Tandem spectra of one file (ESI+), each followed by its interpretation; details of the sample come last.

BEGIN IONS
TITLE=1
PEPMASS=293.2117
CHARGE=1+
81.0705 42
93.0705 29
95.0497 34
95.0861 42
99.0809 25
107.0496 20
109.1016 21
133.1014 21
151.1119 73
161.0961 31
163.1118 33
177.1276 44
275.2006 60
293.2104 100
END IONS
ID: The ion is C18H29O3+. It comes off at 7.8 min.
Peak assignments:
- 293.2104 C18H29O3+ (precursor)
- 275.2006 C18H27O2+ (H2O lost)
- 177.1276 C12H17O+
- 163.1118 C11H15O+
- 161.0961 C11H13O+
- 151.1119 C10H15O+
- 133.1014 C10H13+
- 109.1016 C8H13+
- 107.0496 C7H7O+
- 99.0809 C6H11O+
- 95.0861 C7H11+
- 95.0497 C6H7O+
- 93.0705 C7H9+
- 81.0705 C6H9+

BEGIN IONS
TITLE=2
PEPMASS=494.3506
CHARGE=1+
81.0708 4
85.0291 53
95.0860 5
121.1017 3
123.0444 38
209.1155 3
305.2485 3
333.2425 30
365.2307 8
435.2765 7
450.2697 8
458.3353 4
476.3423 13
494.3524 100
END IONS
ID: [M+H]+ of CAR 21:4;O2, C28H47NO6 (rule-based lipid annotation). The places of the oxygens and of any double bond are not determined. It comes off at 7.9 min.
Peak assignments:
- 494.3524 C28H48NO6+ (precursor)
- 435.2765 C25H39O6+ (C3H9N lost)
- 333.2425 C21H33O3+
- 305.2485 C20H33O2+
- 123.0444 C7H7O2+
- 121.1017 C9H13+
- 95.0860 C7H11+
- 85.0291 C4H5O2+
- 81.0708 C6H9+

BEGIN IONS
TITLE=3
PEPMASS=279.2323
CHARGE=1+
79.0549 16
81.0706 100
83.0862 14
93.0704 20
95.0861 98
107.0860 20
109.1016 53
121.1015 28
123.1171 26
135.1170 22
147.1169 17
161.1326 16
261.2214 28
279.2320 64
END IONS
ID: The ion is C18H31O2+. It comes off at 7.9 min.
Peak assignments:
- 279.2320 C18H31O2+ (precursor)
- 261.2214 C18H29O+ (H2O lost)
- 161.1326 C12H17+
- 147.1169 C11H15+
- 135.1170 C10H15+
- 123.1171 C9H15+
- 121.1015 C9H13+
- 109.1016 C8H13+
- 107.0860 C8H11+
- 95.0861 C7H11+
- 93.0704 C7H9+
- 83.0862 C6H11+
- 81.0706 C6H9+
- 79.0549 C6H7+

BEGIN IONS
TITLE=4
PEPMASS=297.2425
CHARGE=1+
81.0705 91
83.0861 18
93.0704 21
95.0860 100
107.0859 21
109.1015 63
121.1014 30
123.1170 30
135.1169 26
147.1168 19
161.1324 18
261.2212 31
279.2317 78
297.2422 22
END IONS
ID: The ion is C18H33O3+. May be an in-source fragment. It comes off at 7.9 min.
Peak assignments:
- 297.2422 C18H33O3+ (precursor)
- 279.2317 C18H31O2+ (H2O lost)
- 261.2212 C18H29O+ (2 H2O lost)
- 161.1324 C12H17+
- 147.1168 C11H15+
- 135.1169 C10H15+
- 123.1170 C9H15+
- 121.1014 C9H13+
- 109.1015 C8H13+
- 107.0859 C8H11+
- 95.0860 C7H11+
- 93.0704 C7H9+
- 83.0861 C6H11+
- 81.0705 C6H9+

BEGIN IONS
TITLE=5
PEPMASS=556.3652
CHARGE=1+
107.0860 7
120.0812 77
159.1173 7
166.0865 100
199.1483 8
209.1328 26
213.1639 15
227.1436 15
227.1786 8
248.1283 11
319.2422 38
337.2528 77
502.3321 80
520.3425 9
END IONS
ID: Putatively Phe-CA (C33H49NO6, [M+H]+): CC(CCC(=O)NC(Cc1ccccc1)C(=O)O)C1CCC2C3C(O)CC4CC(O)CCC4(C)C3CC(O)C12C A positional isomer or stereoisomer could give the same spectrum. It comes off at 7.9 min.
Peak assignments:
- 520.3425 C33H46NO4+ (2 H2O lost)
- 502.3321 C33H44NO3+ (3 H2O lost)
- 337.2528 C24H33O+
- 319.2422 C24H31+
- 248.1283 C14H18NO3+
- 227.1436 C16H19O+
- 213.1639 C16H21+
- 209.1328 C16H17+
- 199.1483 C15H19+
- 166.0865 C9H12NO2+
- 159.1173 C12H15+
- 120.0812 C8H10N+ phenylalanine immonium
- 107.0860 C8H11+

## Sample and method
Organism: Mus musculus
Mass spectrometer: Q Exactive
Preparation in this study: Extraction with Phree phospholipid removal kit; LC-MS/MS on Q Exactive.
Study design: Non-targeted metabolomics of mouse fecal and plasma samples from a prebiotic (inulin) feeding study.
Run details: treatment: inulin prebiotic; extract: Phree phospholipid removal kit; material: feces
Data set: Plasma and Fecal Samples
